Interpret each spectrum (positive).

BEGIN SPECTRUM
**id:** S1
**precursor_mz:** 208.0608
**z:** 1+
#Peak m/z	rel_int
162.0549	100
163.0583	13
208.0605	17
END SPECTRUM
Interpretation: Ion C10H10NO4+, likely [M+H]+ of C10H9NO4; structure open. Eluted at 101 s.
Annotated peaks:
- 162.0549 = C9H8NO2+ (loss of CH2O2)
- 208.0605 = C10H10NO4+ precursor

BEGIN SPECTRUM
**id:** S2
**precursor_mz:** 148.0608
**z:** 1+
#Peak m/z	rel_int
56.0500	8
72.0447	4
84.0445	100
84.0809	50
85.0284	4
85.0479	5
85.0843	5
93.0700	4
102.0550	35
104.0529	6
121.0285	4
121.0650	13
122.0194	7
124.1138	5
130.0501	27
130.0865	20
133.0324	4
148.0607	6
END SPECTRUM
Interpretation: Tentative: glutamic acid (C5H9NO4, [M+H]+), NC(CCC(=O)O)C(=O)O, or a close isomer. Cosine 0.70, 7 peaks. Eluted at 107 s.
Annotated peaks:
- 56.0500 = C3H6N+ (loss of C2H4O4)
- 84.0445 = C4H6NO+ (loss of CH2O2 + H2O)
- 85.0284 = C4H5O2+ (loss of CH5NO2)
- 102.0550 = C4H8NO2+ (loss of CH2O2)
- 130.0501 = C5H8NO3+ (loss of H2O)
- 148.0607 = C5H10NO4+ precursor

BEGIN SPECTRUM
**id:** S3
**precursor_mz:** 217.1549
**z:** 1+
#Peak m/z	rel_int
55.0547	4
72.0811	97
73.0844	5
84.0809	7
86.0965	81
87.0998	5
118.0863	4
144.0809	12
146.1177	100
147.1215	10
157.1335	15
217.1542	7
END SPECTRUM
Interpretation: Ion C10H21N2O3+, likely [M+H]+ of C10H20N2O3; structure open. Eluted at 107 s.
Annotated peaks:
- 55.0547 = C4H7+
- 72.0811 = C4H10N+
- 84.0809 = C5H10N+
- 86.0965 = C5H12N+
- 118.0863 = C5H12NO2+ (loss of C5H9NO)
- 146.1177 = C7H16NO2+ (loss of C3H5NO)
- 157.1335 = C8H17N2O+ (loss of C2H4O2)
- 217.1542 = C10H21N2O3+ precursor
Ranked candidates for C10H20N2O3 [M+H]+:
- Valylvaline, CC(C)C(N)C(=O)NC(C(=O)O)C(C)C 0.17
- not listed 0.83

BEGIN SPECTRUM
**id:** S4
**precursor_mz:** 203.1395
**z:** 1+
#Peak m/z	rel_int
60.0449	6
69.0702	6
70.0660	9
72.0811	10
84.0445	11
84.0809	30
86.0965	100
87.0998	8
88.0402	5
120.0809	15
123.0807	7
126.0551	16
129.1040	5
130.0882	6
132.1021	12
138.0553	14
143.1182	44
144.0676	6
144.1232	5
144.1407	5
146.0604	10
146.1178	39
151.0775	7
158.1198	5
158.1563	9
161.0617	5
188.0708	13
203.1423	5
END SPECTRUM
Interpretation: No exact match. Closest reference: Gly-Ile, CCC(C)C(NC(=O)CN)C(=O)O ([M+H]+ 189.1234), shifted by +14.0157 (+CH2). That gives C9H18N2O3 ([M+H]+). The scaffold is a hypothesis. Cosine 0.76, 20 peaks. Eluted at 110 s.
Annotated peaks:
- 60.0449 = C2H6NO+
- 69.0702 = C5H9+
- 70.0660 = C4H8N+
- 72.0811 = C4H10N+
- 84.0445 = C4H6NO+
- 84.0809 = C5H10N+
- 86.0965 = C5H12N+
- 88.0402 = C3H6NO2+
- 120.0809 = C8H10N+ (loss of CH9NO3)
- 132.1021 = C6H14NO2+ (loss of C3H5NO)
- 143.1182 = C7H15N2O+ (loss of C2H4O2)
- 146.1178 = C7H16NO2+ (loss of C2H3NO)

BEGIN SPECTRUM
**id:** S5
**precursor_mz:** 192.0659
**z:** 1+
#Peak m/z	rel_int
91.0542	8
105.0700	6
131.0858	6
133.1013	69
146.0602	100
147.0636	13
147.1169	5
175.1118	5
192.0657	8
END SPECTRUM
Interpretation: Ion C10H10NO3+, likely [M+H]+ of C10H9NO3; structure open. Eluted at 127 s.
Annotated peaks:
- 91.0542 = C7H7+
- 105.0700 = C8H9+ (loss of C2HNO3)
- 146.0602 = C9H8NO+ (loss of CH2O2)
- 192.0657 = C10H10NO3+ precursor
Ranked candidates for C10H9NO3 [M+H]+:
- 5-hydroxyindole-3-acetic acid, O=C(O)Cc1c[nH]c2ccc(O)cc12 0.43
- (2-oxo-2,3-dihydro-1H-indol-3-yl)acetic acid, O=C(O)CC1C(O)=Nc2ccccc21 0.12
- not listed 0.45

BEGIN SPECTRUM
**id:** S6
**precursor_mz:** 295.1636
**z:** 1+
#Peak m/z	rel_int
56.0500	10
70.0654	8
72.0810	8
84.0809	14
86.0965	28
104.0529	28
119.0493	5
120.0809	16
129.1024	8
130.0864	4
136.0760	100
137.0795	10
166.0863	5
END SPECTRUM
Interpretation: C15H22N2O4, [M+H]+: H-Tyr-Leu-OH or an isomer (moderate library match). CC(C)CC(NC(=O)C(N)Cc1ccc(O)cc1)C(=O)O. Eluted at 128 s.
Annotated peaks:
- 70.0654 = C4H8N+
- 72.0810 = C4H10N+
- 84.0809 = C5H10N+
- 86.0965 = C5H12N+
- 119.0493 = C8H7O+
- 120.0809 = C8H10N+
- 129.1024 = C6H13N2O+
- 130.0864 = C6H12NO2+
- 136.0760 = C8H10NO+
- 166.0863 = C9H12NO2+

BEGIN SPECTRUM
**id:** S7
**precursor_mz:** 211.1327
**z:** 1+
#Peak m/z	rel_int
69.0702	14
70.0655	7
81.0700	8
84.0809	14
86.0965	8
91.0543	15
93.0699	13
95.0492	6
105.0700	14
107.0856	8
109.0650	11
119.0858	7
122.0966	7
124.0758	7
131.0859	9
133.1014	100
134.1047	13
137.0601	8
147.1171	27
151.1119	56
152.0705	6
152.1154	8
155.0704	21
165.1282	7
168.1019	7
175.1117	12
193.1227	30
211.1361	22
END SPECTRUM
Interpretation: Putatively Jasmonic acid (C12H18O3, [M+H]+): CCC=CCC1C(=O)CCC1CC(=O)O No standard was run, so an isomer is possible. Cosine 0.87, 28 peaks. Eluted at 130 s.
Annotated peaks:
- 69.0702 = C5H9+ from *CC=CCC
- 81.0700 = C6H9+
- 91.0543 = C7H7+
- 93.0699 = C7H9+
- 95.0492 = C6H7O+
- 105.0700 = C8H9+
- 107.0856 = C8H11+
- 109.0650 = C7H9O+
- 119.0858 = C9H11+ (loss of C3H8O3)
- 131.0859 = C10H11+ (loss of C2H8O3)
- 133.1014 = C10H13+ (loss of C2H6O3)
- 137.0601 = C8H9O2+ (loss of C4H10O)
- 147.1171 = C11H15+ (loss of CH2O2 + H2O)
- 151.1119 = C10H15O+ from *C1CCC(=O)C1CC=CCC
- 155.0704 = C8H11O3+ from *CC1C(=O)CCC1CC(=O)O
- 165.1282 = C11H17O+ (loss of CH2O2)
- 175.1117 = C12H15O+ (loss of 2 H2O)
- 193.1227 = C12H17O2+ (loss of H2O)

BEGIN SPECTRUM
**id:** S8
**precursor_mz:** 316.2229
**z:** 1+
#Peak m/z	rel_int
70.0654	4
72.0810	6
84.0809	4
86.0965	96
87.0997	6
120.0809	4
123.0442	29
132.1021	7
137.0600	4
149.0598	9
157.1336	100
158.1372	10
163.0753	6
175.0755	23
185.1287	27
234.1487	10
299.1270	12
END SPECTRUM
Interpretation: Ion C15H30N3O4+, likely [M+H]+ of C15H29N3O4; structure open. Eluted at 132 s.
Annotated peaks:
- 70.0654 = C4H8N+
- 72.0810 = C4H10N+
- 84.0809 = C5H10N+
- 86.0965 = C5H12N+
- 120.0809 = C8H10N+
- 123.0442 = C7H7O2+
- 132.1021 = C6H14NO2+
- 137.0600 = C8H9O2+
- 149.0598 = C9H9O2+
- 157.1336 = C8H17N2O+
- 163.0753 = C10H11O2+
- 185.1287 = C9H17N2O2+
- 234.1487 = C14H20NO2+ (loss of CH10N2O2)
Ranked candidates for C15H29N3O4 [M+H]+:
- Ala-Ile-Ile, CCC(C)C(NC(=O)C(NC(=O)C(C)N)C(C)CC)C(=O)O 0.08
- Ala-Ile-Leu, CCC(C)C(NC(=O)C(C)N)C(=O)NC(CC(C)C)C(=O)O 0.06
- Ala-Leu-Ile, CCC(C)C(NC(=O)C(CC(C)C)NC(=O)C(C)N)C(=O)O 0.05
- Ala-Leu-Leu, CC(C)CC(NC(=O)C(CC(C)C)NC(=O)C(C)N)C(=O)O 0.03
- not listed 0.78

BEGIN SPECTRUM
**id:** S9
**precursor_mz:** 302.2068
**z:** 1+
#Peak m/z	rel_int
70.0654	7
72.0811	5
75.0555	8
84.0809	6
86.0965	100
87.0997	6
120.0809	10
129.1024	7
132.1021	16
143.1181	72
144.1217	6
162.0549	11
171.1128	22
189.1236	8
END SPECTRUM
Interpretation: Ion C14H28N3O4+, likely [M+H]+ of C14H27N3O4; structure open. Eluted at 138 s.
Annotated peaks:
- 70.0654 = C4H8N+
- 72.0811 = C4H10N+
- 75.0555 = C2H7N2O+
- 84.0809 = C5H10N+
- 86.0965 = C5H12N+
- 120.0809 = C8H10N+
- 129.1024 = C6H13N2O+
- 132.1021 = C6H14NO2+
- 143.1181 = C7H15N2O+
- 162.0549 = C9H8NO2+
- 171.1128 = C8H15N2O2+
- 189.1236 = C8H17N2O3+
Ranked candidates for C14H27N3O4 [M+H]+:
- Gly-Ile-Ile, CCC(C)C(NC(=O)C(NC(=O)CN)C(C)CC)C(=O)O 0.17
- Gly-Leu-Ile, CCC(C)C(NC(=O)C(CC(C)C)NC(=O)CN)C(=O)O 0.05
- Gly-Ile-Leu, CCC(C)C(NC(=O)CN)C(=O)NC(CC(C)C)C(=O)O 0.04
- not listed 0.74

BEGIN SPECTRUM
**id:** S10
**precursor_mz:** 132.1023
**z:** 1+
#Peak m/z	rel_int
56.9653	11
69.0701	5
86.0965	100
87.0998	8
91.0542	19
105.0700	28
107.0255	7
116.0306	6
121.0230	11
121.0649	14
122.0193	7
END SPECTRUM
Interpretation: Ion C6H14NO2+, likely [M+H]+ of C6H13NO2; structure open. Likely class: Carboxylic acids and derivatives. Eluted at 139 s.
Annotated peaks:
- 69.0701 = C5H9+ (loss of CH5NO2)
- 86.0965 = C5H12N+ (loss of CH2O2)
Ranked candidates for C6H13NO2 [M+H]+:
- Leucine, CC(C)CC(N)C(=O)O 0.15
- Isoleucine, CCC(C)C(N)C(=O)O 0.04
- Norleucine, CCCCC(N)C(=O)O 0.04
- not listed 0.77

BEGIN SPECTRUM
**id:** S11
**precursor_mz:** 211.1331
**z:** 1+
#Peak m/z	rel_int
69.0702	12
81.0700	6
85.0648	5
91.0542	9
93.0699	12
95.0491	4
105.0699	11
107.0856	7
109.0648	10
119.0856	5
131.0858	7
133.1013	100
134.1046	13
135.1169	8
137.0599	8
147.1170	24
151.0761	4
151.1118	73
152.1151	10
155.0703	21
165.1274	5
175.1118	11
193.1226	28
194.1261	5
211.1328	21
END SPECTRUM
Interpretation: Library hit: Jasmonic acid; C12H18O3; [M+H]+; CCC=CCC1C(=O)CCC1CC(=O)O. Eluted at 140 s.
Annotated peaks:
- 69.0702 = C5H9+ from *CC=CCC
- 81.0700 = C6H9+
- 85.0648 = C5H9O+
- 91.0542 = C7H7+
- 93.0699 = C7H9+
- 95.0491 = C6H7O+
- 105.0699 = C8H9+
- 107.0856 = C8H11+
- 109.0648 = C7H9O+
- 119.0856 = C9H11+ (loss of C3H8O3)
- 131.0858 = C10H11+ (loss of C2H8O3)
- 133.1013 = C10H13+ (loss of C2H6O3)
- 137.0599 = C8H9O2+ (loss of C4H10O)
- 147.1170 = C11H15+ (loss of CH2O2 + H2O)
- 151.0761 = C9H11O2+ (loss of C3H8O)
- 151.1118 = C10H15O+ from *C1CCC(=O)C1CC=CCC
- 155.0703 = C8H11O3+ from *CC1C(=O)CCC1CC(=O)O
- 165.1274 = C11H17O+ (loss of CH2O2)
- 175.1118 = C12H15O+ (loss of 2 H2O)
- 193.1226 = C12H17O2+ (loss of H2O)
- 211.1328 = C12H19O3+ precursor

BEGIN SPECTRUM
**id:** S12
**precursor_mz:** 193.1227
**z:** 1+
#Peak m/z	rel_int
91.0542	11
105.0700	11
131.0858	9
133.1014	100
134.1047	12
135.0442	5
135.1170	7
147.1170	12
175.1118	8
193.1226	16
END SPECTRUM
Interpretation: Composition C12H17O2+; not identified further. Eluted at 142 s.
Annotated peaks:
- 91.0542 = C7H7+
- 105.0700 = C8H9+ (loss of C4H8O2)
- 131.0858 = C10H11+ (loss of C2H6O2)
- 133.1014 = C10H13+ (loss of C2H4O2)
- 135.0442 = C8H7O2+ (loss of C4H10)
- 135.1170 = C10H15+ (loss of C2H2O2)
- 147.1170 = C11H15+ (loss of CH2O2)
- 175.1118 = C12H15O+ (loss of H2O)
- 193.1226 = C12H17O2+ precursor

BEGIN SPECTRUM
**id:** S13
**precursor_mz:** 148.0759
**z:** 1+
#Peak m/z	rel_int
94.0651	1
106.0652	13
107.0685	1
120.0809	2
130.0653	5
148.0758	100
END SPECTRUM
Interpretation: Composition C9H10NO+; not identified further. May be an in-source fragment. Eluted at 158 s.
Annotated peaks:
- 94.0651 = C6H8N+ (loss of C3H2O)
- 106.0652 = C7H8N+ (loss of C2H2O)
- 120.0809 = C8H10N+ (loss of CO)
- 130.0653 = C9H8N+ (loss of H2O)
- 148.0758 = C9H10NO+ precursor

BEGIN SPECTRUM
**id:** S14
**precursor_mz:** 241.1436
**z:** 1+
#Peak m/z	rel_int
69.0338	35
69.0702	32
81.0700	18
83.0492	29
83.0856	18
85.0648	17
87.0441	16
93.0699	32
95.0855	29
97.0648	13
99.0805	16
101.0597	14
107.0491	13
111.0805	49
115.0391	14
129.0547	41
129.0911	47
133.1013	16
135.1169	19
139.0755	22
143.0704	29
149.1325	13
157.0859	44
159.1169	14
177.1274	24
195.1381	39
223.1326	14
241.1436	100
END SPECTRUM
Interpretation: C13H21O4+ fits the precursor and fragments; [M+H]+ of C13H20O4. Structure not assigned. Eluted at 161 s.
Annotated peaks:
- 69.0338 = C4H5O+
- 69.0702 = C5H9+
- 81.0700 = C6H9+
- 83.0492 = C5H7O+
- 83.0856 = C6H11+
- 85.0648 = C5H9O+
- 87.0441 = C4H7O2+
- 93.0699 = C7H9+
- 95.0855 = C7H11+
- 97.0648 = C6H9O+
- 99.0805 = C6H11O+
- 101.0597 = C5H9O2+
- 107.0491 = C7H7O+
- 111.0805 = C7H11O+
- 115.0391 = C5H7O3+
- 129.0547 = C6H9O3+
- 129.0911 = C7H13O2+
- 133.1013 = C10H13+
- 135.1169 = C10H15+
- 139.0755 = C8H11O2+
- 143.0704 = C7H11O3+ (loss of C6H10O)
- 149.1325 = C11H17+ (loss of C2H4O4)
- 157.0859 = C8H13O3+ (loss of C5H8O)
- 159.1169 = C12H15+ (loss of CH6O4)
- 177.1274 = C12H17O+ (loss of CH2O2 + H2O)
- 195.1381 = C12H19O2+ (loss of CH2O2)
- 223.1326 = C13H19O3+ (loss of H2O)
- 241.1436 = C13H21O4+ precursor

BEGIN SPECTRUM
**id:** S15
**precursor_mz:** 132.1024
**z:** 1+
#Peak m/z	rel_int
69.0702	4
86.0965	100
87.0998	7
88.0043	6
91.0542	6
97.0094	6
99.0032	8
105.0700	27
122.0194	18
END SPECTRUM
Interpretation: Ion C6H14NO2+, likely [M+H]+ of C6H13NO2; structure open. Eluted at 164 s.
Annotated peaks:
- 69.0702 = C5H9+ (loss of CH5NO2)
- 86.0965 = C5H12N+ (loss of CH2O2)
Ranked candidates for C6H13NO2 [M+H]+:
- Leucine, CC(C)CC(N)C(=O)O 0.47
- Isoleucine, CCC(C)C(N)C(=O)O 0.08
- Norleucine, CCCCC(N)C(=O)O 0.03
- not listed 0.42

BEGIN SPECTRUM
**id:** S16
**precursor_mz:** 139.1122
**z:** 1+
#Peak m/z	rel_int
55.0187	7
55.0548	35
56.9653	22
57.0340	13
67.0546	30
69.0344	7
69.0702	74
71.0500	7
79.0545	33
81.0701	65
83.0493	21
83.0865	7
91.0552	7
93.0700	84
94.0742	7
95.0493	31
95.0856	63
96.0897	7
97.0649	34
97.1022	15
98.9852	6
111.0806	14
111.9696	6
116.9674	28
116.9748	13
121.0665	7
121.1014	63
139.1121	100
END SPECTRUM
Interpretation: Composition C9H15O+; not identified further. Eluted at 174 s.
Annotated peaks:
- 55.0187 = C3H3O+ (loss of C6H12)
- 55.0548 = C4H7+ (loss of C5H8O)
- 57.0340 = C3H5O+ (loss of C6H10)
- 67.0546 = C5H7+ (loss of C4H8O)
- 69.0344 = C4H5O+ (loss of C5H10)
- 69.0702 = C5H9+ (loss of C4H6O)
- 71.0500 = C4H7O+ (loss of C5H8)
- 79.0545 = C6H7+ (loss of C3H8O)
- 81.0701 = C6H9+ (loss of C3H6O)
- 83.0493 = C5H7O+ (loss of C4H8)
- 83.0865 = C6H11+ (loss of C3H4O)
- 91.0552 = C7H7+ (loss of C2H8O)
- 93.0700 = C7H9+ (loss of C2H6O)
- 95.0493 = C6H7O+ (loss of C3H8)
- 95.0856 = C7H11+ (loss of C2H4O)
- 97.0649 = C6H9O+ (loss of C3H6)
- 97.1022 = C7H13+ (loss of C2H2O)
- 111.0806 = C7H11O+ (loss of C2H4)
- 139.1121 = C9H15O+ precursor

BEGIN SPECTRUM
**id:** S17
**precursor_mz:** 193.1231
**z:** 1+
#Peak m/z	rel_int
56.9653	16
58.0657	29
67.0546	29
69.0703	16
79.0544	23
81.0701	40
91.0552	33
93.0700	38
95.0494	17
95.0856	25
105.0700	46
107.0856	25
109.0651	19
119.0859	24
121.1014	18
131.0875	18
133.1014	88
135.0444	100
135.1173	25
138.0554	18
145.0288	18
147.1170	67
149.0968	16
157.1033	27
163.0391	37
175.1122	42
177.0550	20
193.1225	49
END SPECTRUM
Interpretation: Composition C12H17O2+; not identified further. May be an in-source fragment. Eluted at 177 s.
Annotated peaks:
- 67.0546 = C5H7+
- 69.0703 = C5H9+
- 79.0544 = C6H7+
- 81.0701 = C6H9+
- 91.0552 = C7H7+
- 93.0700 = C7H9+
- 95.0494 = C6H7O+ (loss of C6H10O)
- 95.0856 = C7H11+ (loss of C5H6O2)
- 105.0700 = C8H9+ (loss of C4H8O2)
- 107.0856 = C8H11+ (loss of C4H6O2)
- 109.0651 = C7H9O+ (loss of C5H8O)
- 119.0859 = C9H11+ (loss of C3H6O2)
- 133.1014 = C10H13+ (loss of C2H4O2)
- 135.0444 = C8H7O2+ (loss of C4H10)
- 135.1173 = C10H15+ (loss of C2H2O2)
- 147.1170 = C11H15+ (loss of CH2O2)
- 149.0968 = C10H13O+ (loss of C2H4O)
- 175.1122 = C12H15O+ (loss of H2O)
- 193.1225 = C12H17O2+ precursor

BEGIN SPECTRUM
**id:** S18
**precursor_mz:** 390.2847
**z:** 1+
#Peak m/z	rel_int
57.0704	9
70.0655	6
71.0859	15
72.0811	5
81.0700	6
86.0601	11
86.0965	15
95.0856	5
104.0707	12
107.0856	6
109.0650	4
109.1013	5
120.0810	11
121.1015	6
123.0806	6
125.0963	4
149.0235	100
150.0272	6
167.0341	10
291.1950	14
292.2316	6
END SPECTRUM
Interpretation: Composition C20H40NO6+; not identified further. Another ion of the same compound would help confirm this. Eluted at 194 s.
Annotated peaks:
- 57.0704 = C4H9+
- 70.0655 = C4H8N+
- 71.0859 = C5H11+
- 72.0811 = C4H10N+
- 81.0700 = C6H9+
- 86.0601 = C4H8NO+
- 86.0965 = C5H12N+
- 95.0856 = C7H11+
- 104.0707 = C4H10NO2+
- 107.0856 = C8H11+
- 109.0650 = C7H9O+
- 109.1013 = C8H13+
- 120.0810 = C8H10N+
- 123.0806 = C8H11O+
- 125.0963 = C8H13O+
- 149.0235 = C8H5O3+
- 167.0341 = C8H7O4+
- 291.1950 = C18H27O3+ (loss of C2H13NO3)

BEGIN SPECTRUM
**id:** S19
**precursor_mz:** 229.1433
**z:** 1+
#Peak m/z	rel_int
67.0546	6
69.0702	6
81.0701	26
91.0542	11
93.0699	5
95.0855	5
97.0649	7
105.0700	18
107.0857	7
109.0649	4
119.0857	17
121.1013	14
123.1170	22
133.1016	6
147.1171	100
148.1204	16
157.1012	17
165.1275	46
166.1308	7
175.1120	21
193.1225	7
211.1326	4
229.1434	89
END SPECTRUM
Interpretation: Composition C12H21O4+; not identified further. Eluted at 212 s.
Annotated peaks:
- 67.0546 = C5H7+
- 69.0702 = C5H9+
- 81.0701 = C6H9+
- 91.0542 = C7H7+
- 93.0699 = C7H9+
- 95.0855 = C7H11+
- 97.0649 = C6H9O+
- 105.0700 = C8H9+
- 107.0857 = C8H11+
- 109.0649 = C7H9O+
- 119.0857 = C9H11+
- 123.1170 = C9H15+
- 133.1016 = C10H13+ (loss of C2H8O4)
- 147.1171 = C11H15+ (loss of CH6O4)
- 157.1012 = C12H13+ (loss of H8O4)
- 165.1275 = C11H17O+ (loss of CH2O2 + H2O)
- 175.1120 = C12H15O+ (loss of 3 H2O)
- 193.1225 = C12H17O2+ (loss of 2 H2O)
- 211.1326 = C12H19O3+ (loss of H2O)
- 229.1434 = C12H21O4+ precursor

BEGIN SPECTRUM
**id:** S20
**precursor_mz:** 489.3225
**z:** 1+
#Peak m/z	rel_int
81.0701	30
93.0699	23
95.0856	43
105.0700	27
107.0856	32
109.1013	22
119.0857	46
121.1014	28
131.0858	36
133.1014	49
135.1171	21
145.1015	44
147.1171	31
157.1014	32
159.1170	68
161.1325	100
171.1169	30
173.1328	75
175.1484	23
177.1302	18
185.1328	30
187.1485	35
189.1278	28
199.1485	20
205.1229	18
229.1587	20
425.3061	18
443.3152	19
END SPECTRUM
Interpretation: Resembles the [M+H-H2O]+ spectrum of Arjungenin (CC1(C)CCC2(C(=O)O)CCC3(C)C(=CCC4C5(C)CC(O)C(O)C(C)(CO)C5CCC43C)C2C1O, m/z 487.3418); the precursor differs by +O -CH2. That gives C29H45O6+. The scaffold is a hypothesis. Eluted at 218 s.
Annotated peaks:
- 93.0699 = C7H9+
- 95.0856 = C7H11+
- 105.0700 = C8H9+
- 109.1013 = C8H13+
- 119.0857 = C9H11+
- 131.0858 = C10H11+
- 133.1014 = C10H13+
- 135.1171 = C10H15+
- 145.1015 = C11H13+
- 147.1171 = C11H15+
- 157.1014 = C12H13+
- 159.1170 = C12H15+
- 161.1325 = C12H17+
- 171.1169 = C13H15+
- 173.1328 = C13H17+
- 175.1484 = C13H19+
- 185.1328 = C14H17+
- 187.1485 = C14H19+
- 189.1278 = C13H17O+
- 199.1485 = C15H19+
- 229.1587 = C16H21O+

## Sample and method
Sample origin: Mus musculus
Acquired on: Q-Exactive
Preparation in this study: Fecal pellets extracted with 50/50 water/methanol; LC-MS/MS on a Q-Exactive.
Sample metadata: material: feces; extract: 50/50 water/methanol; treatment: room air control; genotype: LDLR knockout; latitude and longitude as deposited: 32.84 N, 117.26 W; setting: On counter; time: collection 1; medium: high-fat diet; cage: 3; dose: 8 weeks
Title: Mouse Fecal Metabolites
Repository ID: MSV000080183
